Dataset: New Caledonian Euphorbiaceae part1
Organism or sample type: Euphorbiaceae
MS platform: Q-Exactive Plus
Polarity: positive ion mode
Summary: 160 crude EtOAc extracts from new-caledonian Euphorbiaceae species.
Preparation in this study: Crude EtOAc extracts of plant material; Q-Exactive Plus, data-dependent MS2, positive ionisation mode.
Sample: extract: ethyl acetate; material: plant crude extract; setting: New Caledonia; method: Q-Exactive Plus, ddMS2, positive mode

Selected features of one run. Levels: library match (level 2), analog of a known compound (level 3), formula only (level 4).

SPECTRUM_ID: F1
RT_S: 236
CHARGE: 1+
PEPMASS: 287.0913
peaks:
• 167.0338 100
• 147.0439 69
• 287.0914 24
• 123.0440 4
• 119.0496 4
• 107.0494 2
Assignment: [M+H]+, C16H14O5, COc1cc(O)c2c(c1)OC(c1ccc(O)cc1)CC2=O, Sakuranetin [level 2].
Fragment ions: 287.0914 C16H15O5+ precursor; 167.0338 C8H7O4+ (C8H8O lost); 147.0439 C9H7O2+ (C7H8O3 lost); 123.0440 C7H7O2+ (C9H8O3 lost); 119.0496 C8H7O+ (C8H8O4 lost)

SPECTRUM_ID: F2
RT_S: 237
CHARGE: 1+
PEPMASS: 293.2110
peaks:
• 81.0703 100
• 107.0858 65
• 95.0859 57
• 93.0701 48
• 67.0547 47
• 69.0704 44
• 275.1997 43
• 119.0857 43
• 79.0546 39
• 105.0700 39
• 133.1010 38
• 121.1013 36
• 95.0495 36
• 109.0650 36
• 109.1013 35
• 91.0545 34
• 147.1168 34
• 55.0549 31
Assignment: FA 18:3;O2, C18H30O4, [M+H-H2O]+ (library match). Only the carbons, unsaturation and extra oxygens of the chain are known.
Fragment ions: 147.1168 C11H15+ (C7H14O3 lost); 119.0857 C9H11+ (C9H18O3 lost); 109.1013 C8H13+ (C10H16O3 lost); 109.0650 C7H9O+ (C11H20O2 lost); 107.0858 C8H11+ (C10H18O3 lost); 105.0700 C8H9+ (C10H20O3 lost); 95.0859 C7H11+ (C11H18O3 lost); 95.0495 C6H7O+ (C12H22O2 lost); 93.0701 C7H9+; 91.0545 C7H7+; 81.0703 C6H9+; 79.0546 C6H7+; 69.0704 C5H9+; 67.0547 C5H7+; 55.0549 C4H7+

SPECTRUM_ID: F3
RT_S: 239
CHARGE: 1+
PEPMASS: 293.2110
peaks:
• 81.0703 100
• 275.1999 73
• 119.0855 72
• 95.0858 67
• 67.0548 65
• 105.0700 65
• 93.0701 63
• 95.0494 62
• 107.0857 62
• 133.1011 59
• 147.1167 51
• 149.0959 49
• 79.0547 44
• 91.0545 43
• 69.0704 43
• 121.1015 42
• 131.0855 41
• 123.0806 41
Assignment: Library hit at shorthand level: FA 18:3;O2 | C18H30O4 | [M+H-H2O]+. Only the carbons, unsaturation and extra oxygens of the chain are known.
Fragment ions: 275.1999 C18H27O2+ (H2O lost); 149.0959 C10H13O+ (C8H16O2 lost); 147.1167 C11H15+ (C7H14O3 lost); 131.0855 C10H11+ (C8H18O3 lost); 123.0806 C8H11O+ (C10H18O2 lost); 119.0855 C9H11+ (C9H18O3 lost); 107.0857 C8H11+ (C10H18O3 lost); 105.0700 C8H9+ (C10H20O3 lost); 95.0858 C7H11+ (C11H18O3 lost); 95.0494 C6H7O+ (C12H22O2 lost); 93.0701 C7H9+; 91.0545 C7H7+; 81.0703 C6H9+; 79.0547 C6H7+; 69.0704 C5H9+; 67.0548 C5H7+

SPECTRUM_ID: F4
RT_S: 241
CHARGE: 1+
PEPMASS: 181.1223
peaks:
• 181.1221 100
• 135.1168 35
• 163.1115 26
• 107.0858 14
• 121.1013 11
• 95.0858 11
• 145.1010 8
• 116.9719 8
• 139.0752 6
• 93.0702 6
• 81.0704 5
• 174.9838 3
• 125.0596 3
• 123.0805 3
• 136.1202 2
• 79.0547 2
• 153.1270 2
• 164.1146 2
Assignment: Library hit: Dihydroactinidiolide; C11H16O2; [M+H]+; CC1(C)CCCC2(C)OC(=O)C=C12.
Fragment ions: 181.1221 C11H17O2+ precursor; 163.1115 C11H15O+ (H2O lost); 153.1270 C10H17O+ (CO lost); 145.1010 C11H13+ (2 H2O lost); 139.0752 C8H11O2+ (C3H6 lost); 125.0596 C7H9O2+ (C4H8 lost); 123.0805 C8H11O+ (C3H6O lost); 107.0858 C8H11+ (C3H6O2 lost); 95.0858 C7H11+ (C4H6O2 lost); 93.0702 C7H9+ (C4H8O2 lost); 81.0704 C6H9+ (C5H8O2 lost); 79.0547 C6H7+ (C5H10O2 lost)

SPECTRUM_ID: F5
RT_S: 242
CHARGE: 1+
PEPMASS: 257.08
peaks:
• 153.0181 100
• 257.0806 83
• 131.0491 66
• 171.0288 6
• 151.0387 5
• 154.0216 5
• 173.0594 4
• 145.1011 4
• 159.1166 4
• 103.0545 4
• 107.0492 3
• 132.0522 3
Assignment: C15H12O4, seen as [M+H]+. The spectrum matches Pinocembrin, c1ccc(C2CC(=O)c3c(O)cc(O)cc3O2)cc1 (MSI level 2). No standard was run, so an isomer is possible.
Fragment ions: 257.0806 C15H13O4+ precursor; 173.0594 C11H9O2+ (C4H4O2 lost); 153.0181 C7H5O4+ (C8H8 lost); 151.0387 C8H7O3+ (C7H6O lost); 131.0491 C9H7O+ (C6H6O3 lost); 107.0492 C7H7O+ (C8H6O3 lost); 103.0545 C8H7+ (C7H6O4 lost)

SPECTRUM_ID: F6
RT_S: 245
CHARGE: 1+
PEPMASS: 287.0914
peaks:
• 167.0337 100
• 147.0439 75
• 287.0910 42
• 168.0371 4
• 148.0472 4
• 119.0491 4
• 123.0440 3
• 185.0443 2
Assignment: [M+H]+ of Sakuranetin (C16H14O5); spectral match. COc1cc(O)c2c(c1)OC(c1ccc(O)cc1)CC2=O.
Fragment ions: 287.0910 C16H15O5+ precursor; 167.0337 C8H7O4+ (C8H8O lost); 147.0439 C9H7O2+ (C7H8O3 lost); 123.0440 C7H7O2+ (C9H8O3 lost); 119.0491 C8H7O+ (C8H8O4 lost)

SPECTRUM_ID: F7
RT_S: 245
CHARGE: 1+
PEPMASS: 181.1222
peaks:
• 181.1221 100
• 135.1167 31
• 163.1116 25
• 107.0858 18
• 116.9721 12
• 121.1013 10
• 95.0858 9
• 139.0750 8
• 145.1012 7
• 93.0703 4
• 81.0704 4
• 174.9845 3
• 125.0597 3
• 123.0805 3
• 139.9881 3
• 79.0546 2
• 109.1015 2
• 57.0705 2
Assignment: [M+H]+, C11H16O2, CC1(C)CCCC2(C)OC(=O)C=C12, Dihydroactinidiolide [level 2].
Fragment ions: 181.1221 C11H17O2+ precursor; 163.1116 C11H15O+ (H2O lost); 145.1012 C11H13+ (2 H2O lost); 139.0750 C8H11O2+ (C3H6 lost); 125.0597 C7H9O2+ (C4H8 lost); 123.0805 C8H11O+ (C3H6O lost); 109.1015 C8H13+ (C3H4O2 lost); 107.0858 C8H11+ (C3H6O2 lost); 95.0858 C7H11+ (C4H6O2 lost); 93.0703 C7H9+ (C4H8O2 lost); 81.0704 C6H9+ (C5H8O2 lost); 79.0546 C6H7+ (C5H10O2 lost); 57.0705 C4H9+ (C7H8O2 lost)

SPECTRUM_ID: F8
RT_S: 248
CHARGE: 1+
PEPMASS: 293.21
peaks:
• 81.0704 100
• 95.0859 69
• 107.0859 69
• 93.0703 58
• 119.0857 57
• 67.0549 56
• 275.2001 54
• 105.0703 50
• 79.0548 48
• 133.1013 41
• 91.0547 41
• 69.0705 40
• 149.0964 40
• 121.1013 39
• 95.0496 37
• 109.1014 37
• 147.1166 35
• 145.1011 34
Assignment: Lipid FA 18:3;O2 (C18H30O4, [M+H-H2O]+), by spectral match.
Fragment ions: 275.2001 C18H27O2+ (H2O lost); 149.0964 C10H13O+ (C8H16O2 lost); 147.1166 C11H15+ (C7H14O3 lost); 145.1011 C11H13+ (C7H16O3 lost); 119.0857 C9H11+ (C9H18O3 lost); 109.1014 C8H13+ (C10H16O3 lost); 107.0859 C8H11+ (C10H18O3 lost); 105.0703 C8H9+ (C10H20O3 lost); 95.0859 C7H11+ (C11H18O3 lost); 95.0496 C6H7O+ (C12H22O2 lost); 93.0703 C7H9+; 91.0547 C7H7+; 81.0704 C6H9+; 79.0548 C6H7+; 69.0705 C5H9+; 67.0549 C5H7+

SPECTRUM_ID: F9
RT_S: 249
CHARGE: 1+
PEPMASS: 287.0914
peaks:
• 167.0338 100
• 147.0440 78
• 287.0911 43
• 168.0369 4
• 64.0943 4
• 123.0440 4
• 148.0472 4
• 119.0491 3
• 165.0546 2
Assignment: Neutral formula C16H14O5 ([M+H]+); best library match Sakuranetin, SMILES COc1cc(O)c2c(c1)OC(c1ccc(O)cc1)CC2=O. Stereochemistry is not determined.
Fragment ions: 287.0911 C16H15O5+ precursor; 167.0338 C8H7O4+ (C8H8O lost); 165.0546 C9H9O3+ (C7H6O2 lost); 147.0440 C9H7O2+ (C7H8O3 lost); 123.0440 C7H7O2+ (C9H8O3 lost); 119.0491 C8H7O+ (C8H8O4 lost)

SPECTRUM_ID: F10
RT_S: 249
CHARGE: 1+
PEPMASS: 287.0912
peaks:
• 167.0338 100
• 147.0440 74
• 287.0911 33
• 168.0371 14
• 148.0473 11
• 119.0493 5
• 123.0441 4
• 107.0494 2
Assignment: Neutral formula C16H14O5 ([M+H]+); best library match Sakuranetin, SMILES COc1cc(O)c2c(c1)OC(c1ccc(O)cc1)CC2=O.
Fragment ions: 287.0911 C16H15O5+ precursor; 167.0338 C8H7O4+ (C8H8O lost); 147.0440 C9H7O2+ (C7H8O3 lost); 123.0441 C7H7O2+ (C9H8O3 lost); 119.0493 C8H7O+ (C8H8O4 lost); 107.0494 C7H7O+ (C9H8O4 lost)

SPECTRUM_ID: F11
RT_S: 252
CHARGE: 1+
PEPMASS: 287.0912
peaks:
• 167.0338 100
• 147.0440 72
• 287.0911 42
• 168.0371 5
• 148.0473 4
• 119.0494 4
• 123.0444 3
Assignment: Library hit: Sakuranetin; C16H14O5; [M+H]+; COc1cc(O)c2c(c1)OC(c1ccc(O)cc1)CC2=O.
Fragment ions: 287.0911 C16H15O5+ precursor; 167.0338 C8H7O4+ (C8H8O lost); 147.0440 C9H7O2+ (C7H8O3 lost); 123.0444 C7H7O2+ (C9H8O3 lost); 119.0494 C8H7O+ (C8H8O4 lost)

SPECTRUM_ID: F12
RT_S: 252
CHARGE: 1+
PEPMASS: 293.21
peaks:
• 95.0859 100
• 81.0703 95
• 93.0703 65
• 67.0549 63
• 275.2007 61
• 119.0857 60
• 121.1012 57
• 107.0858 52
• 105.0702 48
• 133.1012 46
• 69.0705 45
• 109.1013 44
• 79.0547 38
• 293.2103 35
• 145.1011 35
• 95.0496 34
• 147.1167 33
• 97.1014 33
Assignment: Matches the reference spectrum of FA 18:3;O2: C18H30O4, ion [M+H-H2O]+. Only the carbons, unsaturation and extra oxygens of the chain are known.
Fragment ions: 293.2103 C18H29O3+ precursor; 275.2007 C18H27O2+ (H2O lost); 147.1167 C11H15+ (C7H14O3 lost); 145.1011 C11H13+ (C7H16O3 lost); 119.0857 C9H11+ (C9H18O3 lost); 109.1013 C8H13+ (C10H16O3 lost); 107.0858 C8H11+ (C10H18O3 lost); 105.0702 C8H9+ (C10H20O3 lost); 97.1014 C7H13+ (C11H16O3 lost); 95.0859 C7H11+ (C11H18O3 lost); 95.0496 C6H7O+ (C12H22O2 lost); 93.0703 C7H9+; 81.0703 C6H9+; 79.0547 C6H7+; 69.0705 C5H9+; 67.0549 C5H7+

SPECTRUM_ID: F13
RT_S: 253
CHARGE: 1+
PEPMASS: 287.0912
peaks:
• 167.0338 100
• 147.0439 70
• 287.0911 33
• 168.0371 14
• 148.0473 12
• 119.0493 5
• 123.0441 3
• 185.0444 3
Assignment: Sakuranetin, C16H14O5, [M+H]+, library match (level 2). SMILES COc1cc(O)c2c(c1)OC(c1ccc(O)cc1)CC2=O.
Fragment ions: 287.0911 C16H15O5+ precursor; 167.0338 C8H7O4+ (C8H8O lost); 147.0439 C9H7O2+ (C7H8O3 lost); 123.0441 C7H7O2+ (C9H8O3 lost); 119.0493 C8H7O+ (C8H8O4 lost)

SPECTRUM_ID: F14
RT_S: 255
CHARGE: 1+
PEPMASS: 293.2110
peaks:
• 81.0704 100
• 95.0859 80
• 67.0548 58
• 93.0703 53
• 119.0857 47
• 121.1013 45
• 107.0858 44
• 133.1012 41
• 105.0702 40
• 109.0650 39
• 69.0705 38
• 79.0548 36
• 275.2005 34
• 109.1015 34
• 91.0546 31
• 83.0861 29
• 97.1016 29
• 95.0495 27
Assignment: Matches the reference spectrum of FA 18:3;O2: C18H30O4, ion [M+H-H2O]+. The places of the oxygens and of any double bond are not determined.
Fragment ions: 275.2005 C18H27O2+ (H2O lost); 119.0857 C9H11+ (C9H18O3 lost); 109.1015 C8H13+ (C10H16O3 lost); 109.0650 C7H9O+ (C11H20O2 lost); 107.0858 C8H11+ (C10H18O3 lost); 105.0702 C8H9+ (C10H20O3 lost); 97.1016 C7H13+ (C11H16O3 lost); 95.0859 C7H11+ (C11H18O3 lost); 95.0495 C6H7O+ (C12H22O2 lost); 93.0703 C7H9+; 91.0546 C7H7+; 83.0861 C6H11+; 81.0704 C6H9+; 79.0548 C6H7+; 69.0705 C5H9+; 67.0548 C5H7+

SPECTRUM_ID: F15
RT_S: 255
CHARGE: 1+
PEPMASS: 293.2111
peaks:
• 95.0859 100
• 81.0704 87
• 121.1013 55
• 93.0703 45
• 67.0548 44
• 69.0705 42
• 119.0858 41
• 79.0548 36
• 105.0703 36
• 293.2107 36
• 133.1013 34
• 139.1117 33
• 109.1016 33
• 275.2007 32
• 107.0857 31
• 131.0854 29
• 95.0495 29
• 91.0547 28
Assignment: C18H30O4, seen as [M+H-H2O]+: FA 18:3;O2.
Fragment ions: 293.2107 C18H29O3+ precursor; 275.2007 C18H27O2+ (H2O lost); 131.0854 C10H11+ (C8H18O3 lost); 119.0858 C9H11+ (C9H18O3 lost); 109.1016 C8H13+ (C10H16O3 lost); 107.0857 C8H11+ (C10H18O3 lost); 105.0703 C8H9+ (C10H20O3 lost); 95.0859 C7H11+ (C11H18O3 lost); 95.0495 C6H7O+ (C12H22O2 lost); 93.0703 C7H9+; 91.0547 C7H7+; 81.0704 C6H9+; 79.0548 C6H7+; 69.0705 C5H9+; 67.0548 C5H7+

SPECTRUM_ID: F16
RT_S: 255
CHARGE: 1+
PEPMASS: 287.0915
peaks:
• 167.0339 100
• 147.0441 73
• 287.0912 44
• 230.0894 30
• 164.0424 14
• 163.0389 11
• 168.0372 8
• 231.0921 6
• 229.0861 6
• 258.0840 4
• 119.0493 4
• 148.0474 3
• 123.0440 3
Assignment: C16H14O5, [M+H]+: Sakuranetin or an isomer (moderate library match). O=C1CC(c2ccc(O)cc2)Oc2cc(OC)cc(O)c21.
Fragment ions: 287.0912 C16H15O5+ precursor; 167.0339 C8H7O4+ (C8H8O lost); 147.0441 C9H7O2+ (C7H8O3 lost); 123.0440 C7H7O2+ (C9H8O3 lost); 119.0493 C8H7O+ (C8H8O4 lost)

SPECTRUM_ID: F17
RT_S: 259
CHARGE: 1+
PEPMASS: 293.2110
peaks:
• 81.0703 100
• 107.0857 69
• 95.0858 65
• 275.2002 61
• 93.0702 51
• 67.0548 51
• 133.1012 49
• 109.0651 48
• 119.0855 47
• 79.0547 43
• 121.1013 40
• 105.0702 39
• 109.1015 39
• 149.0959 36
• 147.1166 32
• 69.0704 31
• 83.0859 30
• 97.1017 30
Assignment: FA 18:2;O3, C18H32O5, [M+H-2H2O]+ (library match). The places of the oxygens and of any double bond are not determined.
Fragment ions: 275.2002 C18H27O2+ (H2O lost); 149.0959 C10H13O+ (C8H16O2 lost); 147.1166 C11H15+ (C7H14O3 lost); 119.0855 C9H11+ (C9H18O3 lost); 109.1015 C8H13+ (C10H16O3 lost); 109.0651 C7H9O+ (C11H20O2 lost); 107.0857 C8H11+ (C10H18O3 lost); 105.0702 C8H9+ (C10H20O3 lost); 97.1017 C7H13+ (C11H16O3 lost); 95.0858 C7H11+ (C11H18O3 lost); 93.0702 C7H9+; 83.0859 C6H11+; 81.0703 C6H9+; 79.0547 C6H7+; 69.0704 C5H9+; 67.0548 C5H7+

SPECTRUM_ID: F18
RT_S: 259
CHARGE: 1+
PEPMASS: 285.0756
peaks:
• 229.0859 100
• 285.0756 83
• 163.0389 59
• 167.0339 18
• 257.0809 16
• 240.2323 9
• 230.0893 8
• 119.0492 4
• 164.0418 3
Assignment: [M+H]+ of C16H12O5. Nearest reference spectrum Prunetin, COc1cc(O)c2c(=O)c(-c3ccc(O)cc3)coc2c1; the fit is partial, so an isomer is as likely.
Fragment ions: 285.0756 C16H13O5+ precursor; 257.0809 C15H13O4+ (CO lost); 229.0859 C14H13O3+ (C2O2 lost); 167.0339 C8H7O4+ (C8H6O lost); 163.0389 C9H7O3+ (C7H6O2 lost)

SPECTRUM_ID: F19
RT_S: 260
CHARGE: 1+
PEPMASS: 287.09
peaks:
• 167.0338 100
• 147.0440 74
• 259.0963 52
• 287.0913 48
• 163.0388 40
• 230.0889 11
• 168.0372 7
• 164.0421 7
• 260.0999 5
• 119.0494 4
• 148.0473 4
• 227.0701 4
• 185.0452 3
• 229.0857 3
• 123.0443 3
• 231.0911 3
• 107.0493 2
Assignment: Tentative: Sakuranetin (C16H14O5, [M+H]+), c1c(OC)cc2c(c1O)C(=O)CC(c1ccc(O)cc1)O2, or a close isomer.
Fragment ions: 287.0913 C16H15O5+ precursor; 167.0338 C8H7O4+ (C8H8O lost); 147.0440 C9H7O2+ (C7H8O3 lost); 123.0443 C7H7O2+ (C9H8O3 lost); 119.0494 C8H7O+ (C8H8O4 lost)

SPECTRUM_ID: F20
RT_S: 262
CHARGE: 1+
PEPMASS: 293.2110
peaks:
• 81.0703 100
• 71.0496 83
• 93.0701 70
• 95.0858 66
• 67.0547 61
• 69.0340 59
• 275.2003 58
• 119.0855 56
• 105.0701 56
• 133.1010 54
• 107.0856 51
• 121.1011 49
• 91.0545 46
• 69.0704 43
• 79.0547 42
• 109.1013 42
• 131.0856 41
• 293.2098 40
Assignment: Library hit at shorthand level: FA 18:3;O2 | C18H30O4 | [M+H-H2O]+. The places of the oxygens and of any double bond are not determined.
Fragment ions: 293.2098 C18H29O3+ precursor; 275.2003 C18H27O2+ (H2O lost); 131.0856 C10H11+ (C8H18O3 lost); 119.0855 C9H11+ (C9H18O3 lost); 109.1013 C8H13+ (C10H16O3 lost); 107.0856 C8H11+ (C10H18O3 lost); 105.0701 C8H9+ (C10H20O3 lost); 95.0858 C7H11+ (C11H18O3 lost); 93.0701 C7H9+; 91.0545 C7H7+; 81.0703 C6H9+; 79.0547 C6H7+; 71.0496 C4H7O+; 69.0704 C5H9+; 69.0340 C4H5O+; 67.0547 C5H7+

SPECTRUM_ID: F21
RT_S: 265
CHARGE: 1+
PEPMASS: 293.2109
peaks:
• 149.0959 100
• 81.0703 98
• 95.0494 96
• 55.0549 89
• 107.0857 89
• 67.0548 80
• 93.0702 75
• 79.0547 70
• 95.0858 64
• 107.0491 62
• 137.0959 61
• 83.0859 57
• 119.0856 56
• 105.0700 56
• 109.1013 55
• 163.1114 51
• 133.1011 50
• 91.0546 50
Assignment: C18H30O4, seen as [M+H-H2O]+: FA 18:3;O2.
Fragment ions: 163.1114 C11H15O+ (C7H14O2 lost); 149.0959 C10H13O+ (C8H16O2 lost); 137.0959 C9H13O+ (C9H16O2 lost); 119.0856 C9H11+ (C9H18O3 lost); 109.1013 C8H13+ (C10H16O3 lost); 107.0857 C8H11+ (C10H18O3 lost); 107.0491 C7H7O+ (C11H22O2 lost); 105.0700 C8H9+ (C10H20O3 lost); 95.0858 C7H11+ (C11H18O3 lost); 95.0494 C6H7O+ (C12H22O2 lost); 93.0702 C7H9+; 91.0546 C7H7+; 83.0859 C6H11+; 81.0703 C6H9+; 79.0547 C6H7+; 67.0548 C5H7+; 55.0549 C4H7+

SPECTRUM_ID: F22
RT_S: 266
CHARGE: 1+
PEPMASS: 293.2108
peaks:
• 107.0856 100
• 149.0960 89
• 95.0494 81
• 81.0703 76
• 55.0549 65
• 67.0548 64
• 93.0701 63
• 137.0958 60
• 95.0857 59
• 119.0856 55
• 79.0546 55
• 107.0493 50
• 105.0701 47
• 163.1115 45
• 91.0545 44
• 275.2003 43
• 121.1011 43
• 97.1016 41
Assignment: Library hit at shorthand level: FA 18:3;O2 | C18H30O4 | [M+H-H2O]+.
Fragment ions: 275.2003 C18H27O2+ (H2O lost); 163.1115 C11H15O+ (C7H14O2 lost); 149.0960 C10H13O+ (C8H16O2 lost); 137.0958 C9H13O+ (C9H16O2 lost); 119.0856 C9H11+ (C9H18O3 lost); 107.0856 C8H11+ (C10H18O3 lost); 107.0493 C7H7O+ (C11H22O2 lost); 105.0701 C8H9+ (C10H20O3 lost); 97.1016 C7H13+ (C11H16O3 lost); 95.0857 C7H11+ (C11H18O3 lost); 95.0494 C6H7O+ (C12H22O2 lost); 93.0701 C7H9+; 91.0545 C7H7+; 81.0703 C6H9+; 79.0546 C6H7+; 67.0548 C5H7+; 55.0549 C4H7+

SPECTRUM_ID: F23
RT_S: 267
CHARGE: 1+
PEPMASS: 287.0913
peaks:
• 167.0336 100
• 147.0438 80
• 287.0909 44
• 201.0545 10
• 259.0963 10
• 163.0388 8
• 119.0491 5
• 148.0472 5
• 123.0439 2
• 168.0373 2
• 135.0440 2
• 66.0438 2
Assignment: [M+H]+ of Sakuranetin (C16H14O5); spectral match. COc1cc(O)c2c(c1)OC(c1ccc(O)cc1)CC2=O.
Fragment ions: 287.0909 C16H15O5+ precursor; 167.0336 C8H7O4+ (C8H8O lost); 147.0438 C9H7O2+ (C7H8O3 lost); 123.0439 C7H7O2+ (C9H8O3 lost); 119.0491 C8H7O+ (C8H8O4 lost)

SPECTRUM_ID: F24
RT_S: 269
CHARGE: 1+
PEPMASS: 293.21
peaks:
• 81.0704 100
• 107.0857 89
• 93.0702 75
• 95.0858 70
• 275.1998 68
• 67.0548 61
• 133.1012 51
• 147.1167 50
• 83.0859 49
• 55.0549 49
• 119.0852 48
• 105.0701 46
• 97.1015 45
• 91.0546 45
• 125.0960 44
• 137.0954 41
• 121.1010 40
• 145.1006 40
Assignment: FA 18:3;O2, C18H30O4, [M+H-H2O]+ (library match). Only the carbons, unsaturation and extra oxygens of the chain are known.
Fragment ions: 275.1998 C18H27O2+ (H2O lost); 147.1167 C11H15+ (C7H14O3 lost); 145.1006 C11H13+ (C7H16O3 lost); 137.0954 C9H13O+ (C9H16O2 lost); 125.0960 C8H13O+ (C10H16O2 lost); 119.0852 C9H11+ (C9H18O3 lost); 107.0857 C8H11+ (C10H18O3 lost); 105.0701 C8H9+ (C10H20O3 lost); 97.1015 C7H13+ (C11H16O3 lost); 95.0858 C7H11+ (C11H18O3 lost); 93.0702 C7H9+; 91.0546 C7H7+; 83.0859 C6H11+; 81.0704 C6H9+; 67.0548 C5H7+; 55.0549 C4H7+

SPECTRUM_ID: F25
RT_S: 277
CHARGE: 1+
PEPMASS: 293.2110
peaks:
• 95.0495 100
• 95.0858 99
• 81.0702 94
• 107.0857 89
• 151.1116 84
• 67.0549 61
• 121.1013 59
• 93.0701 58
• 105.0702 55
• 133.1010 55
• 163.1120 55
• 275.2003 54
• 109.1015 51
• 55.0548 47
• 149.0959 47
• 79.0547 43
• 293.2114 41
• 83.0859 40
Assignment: [M+H-H2O]+ of FA 18:3;O2, C18H30O4; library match, given at the level the spectrum supports.
Fragment ions: 293.2114 C18H29O3+ precursor; 275.2003 C18H27O2+ (H2O lost); 163.1120 C11H15O+ (C7H14O2 lost); 151.1116 C10H15O+ (C8H14O2 lost); 149.0959 C10H13O+ (C8H16O2 lost); 109.1015 C8H13+ (C10H16O3 lost); 107.0857 C8H11+ (C10H18O3 lost); 105.0702 C8H9+ (C10H20O3 lost); 95.0858 C7H11+ (C11H18O3 lost); 95.0495 C6H7O+ (C12H22O2 lost); 93.0701 C7H9+; 83.0859 C6H11+; 81.0702 C6H9+; 79.0547 C6H7+; 67.0549 C5H7+; 55.0548 C4H7+

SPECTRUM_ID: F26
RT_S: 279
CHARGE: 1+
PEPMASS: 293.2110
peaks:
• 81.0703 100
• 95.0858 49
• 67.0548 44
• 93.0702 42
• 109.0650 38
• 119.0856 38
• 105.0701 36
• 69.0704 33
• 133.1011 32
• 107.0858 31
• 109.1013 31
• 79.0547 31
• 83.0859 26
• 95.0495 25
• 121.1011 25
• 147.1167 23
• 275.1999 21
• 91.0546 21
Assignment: [M+H-H2O]+ of FA 18:3;O2, C18H30O4; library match, given at the level the spectrum supports. Only the carbons, unsaturation and extra oxygens of the chain are known.
Fragment ions: 275.1999 C18H27O2+ (H2O lost); 147.1167 C11H15+ (C7H14O3 lost); 119.0856 C9H11+ (C9H18O3 lost); 109.1013 C8H13+ (C10H16O3 lost); 109.0650 C7H9O+ (C11H20O2 lost); 107.0858 C8H11+ (C10H18O3 lost); 105.0701 C8H9+ (C10H20O3 lost); 95.0858 C7H11+ (C11H18O3 lost); 95.0495 C6H7O+ (C12H22O2 lost); 93.0702 C7H9+; 91.0546 C7H7+; 83.0859 C6H11+; 81.0703 C6H9+; 79.0547 C6H7+; 69.0704 C5H9+; 67.0548 C5H7+

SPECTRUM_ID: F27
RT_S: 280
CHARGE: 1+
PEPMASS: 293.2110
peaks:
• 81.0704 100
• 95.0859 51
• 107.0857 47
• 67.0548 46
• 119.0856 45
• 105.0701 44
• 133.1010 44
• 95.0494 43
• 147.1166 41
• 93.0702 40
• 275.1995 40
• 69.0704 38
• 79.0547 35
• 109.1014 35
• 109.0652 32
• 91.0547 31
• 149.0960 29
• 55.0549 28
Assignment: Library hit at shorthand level: FA 18:3;O2 | C18H30O4 | [M+H-H2O]+. The places of the oxygens and of any double bond are not determined.
Fragment ions: 149.0960 C10H13O+ (C8H16O2 lost); 147.1166 C11H15+ (C7H14O3 lost); 119.0856 C9H11+ (C9H18O3 lost); 109.1014 C8H13+ (C10H16O3 lost); 109.0652 C7H9O+ (C11H20O2 lost); 107.0857 C8H11+ (C10H18O3 lost); 105.0701 C8H9+ (C10H20O3 lost); 95.0859 C7H11+ (C11H18O3 lost); 95.0494 C6H7O+ (C12H22O2 lost); 93.0702 C7H9+; 91.0547 C7H7+; 81.0704 C6H9+; 79.0547 C6H7+; 69.0704 C5H9+; 67.0548 C5H7+; 55.0549 C4H7+

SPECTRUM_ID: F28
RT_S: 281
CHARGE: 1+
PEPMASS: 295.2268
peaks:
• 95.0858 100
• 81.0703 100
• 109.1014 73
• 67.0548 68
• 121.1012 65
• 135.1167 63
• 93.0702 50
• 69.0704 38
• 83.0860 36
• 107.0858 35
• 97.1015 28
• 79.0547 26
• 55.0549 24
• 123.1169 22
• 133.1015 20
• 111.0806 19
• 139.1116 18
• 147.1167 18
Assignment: Level 3: C18H30O3 | [M+H]+ | FA 18:3;O or isomer. The places of the oxygens and of any double bond are not determined.
Fragment ions: 147.1167 C11H15+ (C7H16O3 lost); 123.1169 C9H15+ (C9H16O3 lost); 109.1014 C8H13+ (C10H18O3 lost); 107.0858 C8H11+ (C10H20O3 lost); 97.1015 C7H13+ (C11H18O3 lost); 95.0858 C7H11+; 93.0702 C7H9+; 83.0860 C6H11+; 81.0703 C6H9+; 79.0547 C6H7+; 69.0704 C5H9+; 67.0548 C5H7+; 55.0549 C4H7+

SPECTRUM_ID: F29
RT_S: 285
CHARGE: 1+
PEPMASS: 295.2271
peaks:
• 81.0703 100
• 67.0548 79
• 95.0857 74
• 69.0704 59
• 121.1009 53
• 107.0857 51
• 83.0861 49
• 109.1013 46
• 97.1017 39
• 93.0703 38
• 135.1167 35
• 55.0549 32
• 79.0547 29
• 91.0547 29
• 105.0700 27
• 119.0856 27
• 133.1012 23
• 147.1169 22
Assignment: C18H30O3, seen as [M+H]+: FA 18:3;O.
Fragment ions: 147.1169 C11H15+ (C7H16O3 lost); 119.0856 C9H11+ (C9H20O3 lost); 109.1013 C8H13+ (C10H18O3 lost); 107.0857 C8H11+ (C10H20O3 lost); 105.0700 C8H9+ (C10H22O3 lost); 97.1017 C7H13+ (C11H18O3 lost); 95.0857 C7H11+; 93.0703 C7H9+; 91.0547 C7H7+; 83.0861 C6H11+; 81.0703 C6H9+; 79.0547 C6H7+; 69.0704 C5H9+; 67.0548 C5H7+; 55.0549 C4H7+
